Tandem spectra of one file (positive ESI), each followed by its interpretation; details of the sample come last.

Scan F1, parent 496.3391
57.907 , 4;
84.079 , 4;
86.095 , 6 C5H12N+;
98.986 , 10;
104.104 , 30;
105.109 , 7;
113.094 , 5;
121.068 , 4;
123.120 , 5;
124.999 , 10 C2H6O4P+;
143.003 , 4;
163.019 , 4;
163.039 , 4 C9H7O3+;
166.061 , 4;
167.107 , 5 C10H15O2+;
175.108 , 4;
184.072 , 100 C5H15NO4P+;
185.078 , 4;
186.073 , 4;
202.119 , 4;
213.065 , 4;
215.194 , 4;
222.896 , 4;
232.161 , 4;
258.104 , 4;
301.145 , 5;
313.275 , 10;
325.276 , 4;
331.944 , 4;
401.770 , 4;
406.902 , 4;
411.253 , 4;
441.809 , 7;
478.339 , 5;
479.325 , 7;
496.346 , 6
ID: Composition C24H51NO7P+; not identified further. (p = 1.00). Retention 406 s.

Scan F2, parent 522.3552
86.088 , 9;
97.127 , 8;
102.869 , 9;
104.106 , 31 C5H14NO+;
111.092 , 10;
124.997 , 16;
134.016 , 9;
164.920 , 9;
166.066 , 10;
167.975 , 7;
170.151 , 9;
176.973 , 8;
184.072 , 100 C5H15NO4P+;
185.071 , 9;
225.175 , 7;
236.115 , 8;
249.047 , 12;
258.109 , 10 C8H21NO6P+;
265.264 , 8;
267.145 , 10;
285.042 , 9;
296.855 , 8;
339.287 , 8 C21H39O3+;
340.297 , 14 C24H38N+;
372.035 , 10;
375.109 , 11;
376.350 , 10;
378.331 , 8;
379.337 , 9;
385.186 , 13;
399.947 , 11;
421.213 , 7;
442.210 , 8;
463.214 , 18;
464.219 , 8;
522.352 , 13 C26H53NO7P+ precursor
ID: Lipid: LPC 18:1 (C26H52NO7P, [M+H]+). Retention 413 s.

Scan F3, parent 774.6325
70.030 , 7;
109.100 , 12 C8H13+;
123.109 , 7;
133.086 , 8;
140.069 , 11;
141.160 , 8;
161.093 , 8;
176.141 , 11;
184.071 , 100;
185.068 , 8;
186.076 , 8;
195.004 , 12 C5H8O6P+;
198.862 , 7;
203.123 , 10;
221.202 , 9;
264.272 , 15;
265.151 , 8;
267.116 , 9;
280.929 , 7;
284.720 , 7;
308.293 , 7 C20H38NO+;
339.352 , 7;
387.292 , 9;
391.241 , 9;
398.355 , 7;
417.253 , 7;
447.804 , 8;
450.083 , 8;
455.315 , 7 C22H48O7P+;
486.245 , 7;
591.548 , 7;
645.035 , 9;
691.571 , 8;
731.436 , 7;
740.047 , 7;
770.624 , 8
ID: [M+H]+ of PC O-36:1, C44H88NO7P (rule-based lipid annotation). Retention 500 s.

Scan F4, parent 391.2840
63.961 , 5;
81.070 , 7 C6H9+;
101.056 , 6;
121.027 , 10 C7H5O2+;
121.095 , 6;
135.000 , 4;
147.063 , 6 C6H11O4+;
148.816 , 7;
149.022 , 100 C8H5O3+;
149.066 , 7;
149.154 , 3;
150.024 , 21;
151.030 , 6;
163.120 , 8;
167.033 , 6 C8H7O4+;
184.890 , 5;
187.018 , 5;
195.123 , 4;
250.168 , 4;
253.119 , 8;
262.242 , 4;
263.099 , 7;
266.145 , 6;
270.139 , 5;
275.165 , 3;
303.166 , 6;
309.229 , 7;
346.316 , 6;
348.190 , 7;
389.262 , 5;
389.398 , 7
ID: Ion C24H39O4+, likely [M+H]+ of C24H38O4; structure open. (p = 0.90). Retention 588 s.

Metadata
Species named by the depositors: Homo sapiens
Acquired on: maXis
Study design: Cultured microbial communities from cystic fibrosis sputum were grown in tubes and sectioned along an oxygen gradient. Tubes were treated with antibiotics (tobramycin) or left untreated, and sections were profiled by LC-MS.
Preparation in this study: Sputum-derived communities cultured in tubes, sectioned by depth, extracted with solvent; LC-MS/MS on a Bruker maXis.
Sample: treatment: untreated; material: sputum culture section
Dataset: 3D WinCF Tubes
